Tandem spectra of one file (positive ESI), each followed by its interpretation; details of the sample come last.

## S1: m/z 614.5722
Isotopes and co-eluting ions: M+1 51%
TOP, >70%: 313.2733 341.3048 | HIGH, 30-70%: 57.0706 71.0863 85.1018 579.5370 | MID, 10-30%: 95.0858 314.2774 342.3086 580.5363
Main product ions: 579.5370 C37H71O4+, 85.1018 C6H13+, 71.0863 C5H11+. Fragments are those of a diacylglycerol. Mass fits DG 16:0_18:0, C37H72O5, as [M+NH4]+. RT 2415 s. Energy setting: 30.

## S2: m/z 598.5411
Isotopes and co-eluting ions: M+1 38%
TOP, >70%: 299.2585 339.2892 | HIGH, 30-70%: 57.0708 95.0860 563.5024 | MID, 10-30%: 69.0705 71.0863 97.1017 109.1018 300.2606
Peaks explained: 299.2585 C18H35O3+, 95.0860 C7H11+. DG 15:0_18:1, C36H68O5, [M+NH4]+; diacylglycerol by its class-specific fragments. RT 2266 s. Energy setting: 30.

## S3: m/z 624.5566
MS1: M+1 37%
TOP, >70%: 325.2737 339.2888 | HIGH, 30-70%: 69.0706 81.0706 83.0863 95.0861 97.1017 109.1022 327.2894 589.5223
Peaks explained: 589.5223 C38H69O4+, 325.2737 C20H37O3+. Lipid: DG 35:2 (C38H70O5, [M+NH4]+). RT 2285 s. Energy setting: 30.

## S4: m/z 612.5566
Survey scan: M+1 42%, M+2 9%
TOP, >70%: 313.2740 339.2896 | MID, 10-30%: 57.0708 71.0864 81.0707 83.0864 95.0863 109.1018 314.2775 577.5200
Peaks explained: 339.2896 C21H39O3+, 313.2740 C19H37O3+. Level 3: DG 16:0_18:1 | C37H70O5 | [M+NH4]+. Chain lengths come from the fragments; sn-positions and double-bond positions are open. RT 2319 s. Energy setting: 30.

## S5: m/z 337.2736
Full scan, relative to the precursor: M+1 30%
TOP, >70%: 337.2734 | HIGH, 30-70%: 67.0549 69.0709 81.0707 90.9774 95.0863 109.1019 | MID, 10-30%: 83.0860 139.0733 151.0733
Peaks explained: 109.1019 C8H13+, 95.0863 C7H11+, 81.0707 C6H9+, 69.0709 C5H9+. Composition C21H37O3+; not identified further. May be an in-source fragment. (p = 0.99). RT 2253 s. Energy setting: 30.

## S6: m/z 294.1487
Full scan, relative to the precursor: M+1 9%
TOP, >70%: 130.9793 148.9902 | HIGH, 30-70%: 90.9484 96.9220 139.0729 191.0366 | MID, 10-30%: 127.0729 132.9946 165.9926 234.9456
Unassigned. RT 2360 s. Energy setting: 30.

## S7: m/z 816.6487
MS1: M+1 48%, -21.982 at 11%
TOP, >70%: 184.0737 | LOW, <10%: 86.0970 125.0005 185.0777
Fragments: 184.0737 C5H15NO4P+, 86.0970 C5H12N+. [M+H]+ of PC 38:1, C46H90NO8P (rule-based lipid annotation). RT 2315 s. Energy setting: 30.

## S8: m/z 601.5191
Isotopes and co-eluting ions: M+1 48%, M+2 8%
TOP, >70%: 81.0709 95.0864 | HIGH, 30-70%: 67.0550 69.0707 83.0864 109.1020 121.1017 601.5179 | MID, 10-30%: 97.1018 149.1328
Fragment formulas: 95.0864 C7H11+, 81.0709 C6H9+, 67.0550 C5H7+. Tentative composition C39H69O4+. RT 2253 s. Energy setting: 30.

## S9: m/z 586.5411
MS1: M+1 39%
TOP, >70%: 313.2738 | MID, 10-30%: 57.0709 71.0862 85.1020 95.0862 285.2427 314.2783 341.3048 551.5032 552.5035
Main product ions: 313.2738 C19H37O3+, 285.2427 C17H33O3+, 95.0862 C7H11+, 57.0709 C4H9+. Level 3: DG 16:0_16:0 | C35H68O5 | [M+NH4]+. RT 2309 s. Energy setting: 30.

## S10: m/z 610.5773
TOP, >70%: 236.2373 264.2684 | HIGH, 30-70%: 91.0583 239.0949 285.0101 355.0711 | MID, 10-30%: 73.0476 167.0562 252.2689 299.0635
Fragment formulas: 264.2684 C18H34N+, 236.2373 C16H30N+. Likely formula C38H75NO4 ([M+H]+, ion C38H76NO4+). (p = 0.91). RT 2264 s. Energy setting: 30.

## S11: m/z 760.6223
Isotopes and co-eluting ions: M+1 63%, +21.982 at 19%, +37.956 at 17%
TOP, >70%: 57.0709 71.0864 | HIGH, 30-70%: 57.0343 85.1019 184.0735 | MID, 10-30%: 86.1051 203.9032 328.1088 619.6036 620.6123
Main product ions: 184.0735 C5H15NO4P+, 85.1019 C6H13+, 71.0864 C5H11+, 57.0709 C4H9+. Composition C43H87NO7P+; not identified further. (p = 0.98). RT 2407 s. Energy setting: 30.

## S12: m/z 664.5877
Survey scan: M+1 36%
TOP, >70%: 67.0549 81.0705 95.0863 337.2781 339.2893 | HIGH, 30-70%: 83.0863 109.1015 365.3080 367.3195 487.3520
Assigned ions: 339.2893 C21H39O3+, 109.1015 C8H13+, 95.0863 C7H11+, 83.0863 C6H11+, 81.0705 C6H9+, 67.0549 C5H7+. Composition C41H78NO5+; not identified further. (p = 1.00). RT 2358 s. Energy setting: 30.

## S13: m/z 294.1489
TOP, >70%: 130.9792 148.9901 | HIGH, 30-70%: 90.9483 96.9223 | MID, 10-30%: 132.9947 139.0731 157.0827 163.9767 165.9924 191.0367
No confident match or formula. RT 2274 s. Energy setting: 30.

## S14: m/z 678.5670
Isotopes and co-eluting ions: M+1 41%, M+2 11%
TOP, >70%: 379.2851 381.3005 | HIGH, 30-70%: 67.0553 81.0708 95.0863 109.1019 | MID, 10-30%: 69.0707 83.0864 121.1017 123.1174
Fragment formulas: 381.3005 C23H41O4+, 379.2851 C23H39O4+, 95.0863 C7H11+, 81.0708 C6H9+. Tentative composition C41H76NO6+. RT 2338 s. Energy setting: 30.

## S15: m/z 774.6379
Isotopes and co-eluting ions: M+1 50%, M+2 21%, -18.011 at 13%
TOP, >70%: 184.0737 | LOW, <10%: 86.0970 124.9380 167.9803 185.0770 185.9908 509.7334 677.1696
Fragments: 184.0737 C5H15NO4P+, 86.0970 C5H12N+. Level 3: PC O-36:1 | C44H88NO7P | [M+H]+. Sum composition; the individual chains are not resolved. RT 2295 s. Energy setting: 30.

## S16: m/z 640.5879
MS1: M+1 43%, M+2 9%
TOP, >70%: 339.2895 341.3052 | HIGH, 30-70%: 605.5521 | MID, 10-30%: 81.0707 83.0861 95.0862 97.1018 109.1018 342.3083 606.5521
Peaks explained: 605.5521 C39H73O4+, 341.3052 C21H41O3+, 339.2895 C21H39O3+, 109.1018 C8H13+, 95.0862 C7H11+, 83.0861 C6H11+. Lipid: DG 18:0_18:1 (C39H74O5, [M+NH4]+). RT 2411 s. Energy setting: 30.

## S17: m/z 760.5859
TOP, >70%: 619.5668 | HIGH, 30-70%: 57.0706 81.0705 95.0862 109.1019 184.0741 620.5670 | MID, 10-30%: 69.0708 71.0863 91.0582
Fragment formulas: 619.5668 C40H75O4+, 184.0741 C5H15NO4P+, 57.0706 C4H9+. Composition C42H83NO8P+; not identified further. (p = 0.91). RT 2291 s. Energy setting: 30.

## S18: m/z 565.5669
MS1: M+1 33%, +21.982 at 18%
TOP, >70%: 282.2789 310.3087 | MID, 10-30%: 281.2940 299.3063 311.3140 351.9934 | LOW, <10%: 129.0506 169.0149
Unknown. RT 2298 s. Energy setting: 30.

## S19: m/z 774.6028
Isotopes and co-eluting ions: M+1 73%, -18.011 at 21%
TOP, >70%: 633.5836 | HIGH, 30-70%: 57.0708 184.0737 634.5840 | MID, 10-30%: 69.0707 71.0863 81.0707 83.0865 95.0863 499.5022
Fragments: 633.5836 C41H77O4+, 184.0737 C5H15NO4P+, 95.0863 C7H11+, 57.0708 C4H9+. Composition C43H85NO8P+; not identified further. (p = 0.90). RT 2338 s. Energy setting: 30.

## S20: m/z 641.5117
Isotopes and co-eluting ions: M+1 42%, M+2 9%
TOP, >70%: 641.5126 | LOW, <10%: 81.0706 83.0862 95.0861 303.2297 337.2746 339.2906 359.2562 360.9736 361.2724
Fragments: 339.2906 C21H39O3+, 337.2746 C21H37O3+. Likely formula C39H70O5 ([M+Na]+, ion C39H70NaO5+). (p = 0.93). RT 2253 s. Energy setting: 30.

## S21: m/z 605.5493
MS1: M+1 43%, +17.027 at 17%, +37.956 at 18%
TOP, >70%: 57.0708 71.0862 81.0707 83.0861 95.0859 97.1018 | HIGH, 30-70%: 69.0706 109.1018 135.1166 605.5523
Main product ions: 97.1018 C7H13+, 95.0859 C7H11+, 83.0861 C6H11+, 81.0707 C6H9+, 71.0862 C5H11+, 57.0708 C4H9+. Likely formula C39H74O5 ([M+H-H2O]+, ion C39H73O4+). (p = 0.93). RT 2425 s. Energy setting: 30.

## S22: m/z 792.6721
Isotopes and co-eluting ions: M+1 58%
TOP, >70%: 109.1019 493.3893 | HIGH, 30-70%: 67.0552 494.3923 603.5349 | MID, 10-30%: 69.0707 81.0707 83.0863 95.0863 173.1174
Fragment formulas: 603.5349 C39H71O4+, 493.3893 C30H53O5+, 173.1174 C9H17O3+, 109.1019 C8H13+, 95.0863 C7H11+, 67.0552 C5H7+. Tentative composition C48H90NO7+. RT 2414 s. Energy setting: 30.

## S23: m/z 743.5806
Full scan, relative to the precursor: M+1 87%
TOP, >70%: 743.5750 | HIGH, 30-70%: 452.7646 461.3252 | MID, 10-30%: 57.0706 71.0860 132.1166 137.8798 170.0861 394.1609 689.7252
Unknown. RT 2289 s. Energy setting: 30.

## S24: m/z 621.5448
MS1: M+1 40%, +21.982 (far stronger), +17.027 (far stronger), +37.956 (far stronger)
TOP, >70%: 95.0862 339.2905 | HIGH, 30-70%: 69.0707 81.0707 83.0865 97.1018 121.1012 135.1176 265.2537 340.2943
Assigned ions: 339.2905 C21H39O3+, 95.0862 C7H11+. Tentative composition C39H73O5+. RT 2341 s. Energy setting: 30.

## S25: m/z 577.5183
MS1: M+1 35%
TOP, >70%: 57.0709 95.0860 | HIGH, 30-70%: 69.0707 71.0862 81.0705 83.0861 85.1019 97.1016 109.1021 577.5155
Fragments: 95.0860 C7H11+, 81.0705 C6H9+, 57.0709 C4H9+. Tentative composition C37H69O4+. RT 2326 s. Energy setting: 30.

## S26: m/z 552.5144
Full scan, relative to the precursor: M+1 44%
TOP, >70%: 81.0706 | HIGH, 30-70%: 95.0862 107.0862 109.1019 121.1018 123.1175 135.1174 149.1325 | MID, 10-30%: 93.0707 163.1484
Peaks explained: 121.1018 C9H13+, 109.1019 C8H13+, 95.0862 C7H11+, 81.0706 C6H9+. Composition C38H66NO+; not identified further. (p = 0.92). RT 2287 s. Energy setting: 30.

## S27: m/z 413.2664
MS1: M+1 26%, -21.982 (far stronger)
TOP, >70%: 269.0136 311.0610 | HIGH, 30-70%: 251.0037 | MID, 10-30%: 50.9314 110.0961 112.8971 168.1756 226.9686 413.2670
No annotation. RT 2305 s. Energy setting: 30.

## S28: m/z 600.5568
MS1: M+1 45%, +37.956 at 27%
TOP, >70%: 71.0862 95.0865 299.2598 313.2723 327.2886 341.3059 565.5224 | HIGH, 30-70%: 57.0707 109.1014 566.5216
Peaks explained: 341.3059 C21H41O3+, 299.2598 C18H35O3+, 95.0865 C7H11+, 71.0862 C5H11+. diacylglycerol; DG 33:0; C36H70O5; [M+NH4]+. RT 2345 s. Energy setting: 30.

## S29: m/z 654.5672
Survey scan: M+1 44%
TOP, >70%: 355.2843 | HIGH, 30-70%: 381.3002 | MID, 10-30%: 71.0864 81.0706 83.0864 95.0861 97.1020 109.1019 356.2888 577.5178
Peaks explained: 381.3002 C23H41O4+, 355.2843 C21H39O4+. Likely formula C39H72O6 ([M+NH4]+, ion C39H76NO6+). (p = 0.99). RT 2399 s. Energy setting: 30.

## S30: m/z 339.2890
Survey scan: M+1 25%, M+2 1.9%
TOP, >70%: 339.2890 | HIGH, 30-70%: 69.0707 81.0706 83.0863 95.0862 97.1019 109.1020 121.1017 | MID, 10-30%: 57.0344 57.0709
Peaks explained: 83.0863 C6H11+, 69.0707 C5H9+. Composition C21H39O3+; not identified further. Class: Glycerolipids. May be an in-source fragment. (p = 0.99) Co-elutes with S24, which gives this ion as a fragment: possibly formed in the source. RT 2340 s. Energy setting: 30.

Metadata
Organism listed for the study: Reticulitermes speratus
Instrument: Q Exactive
This injection: tissue: Secondary queen midgut content; isolate: SQMC_MT548; organism: Reticulitermes speratus; sex: female
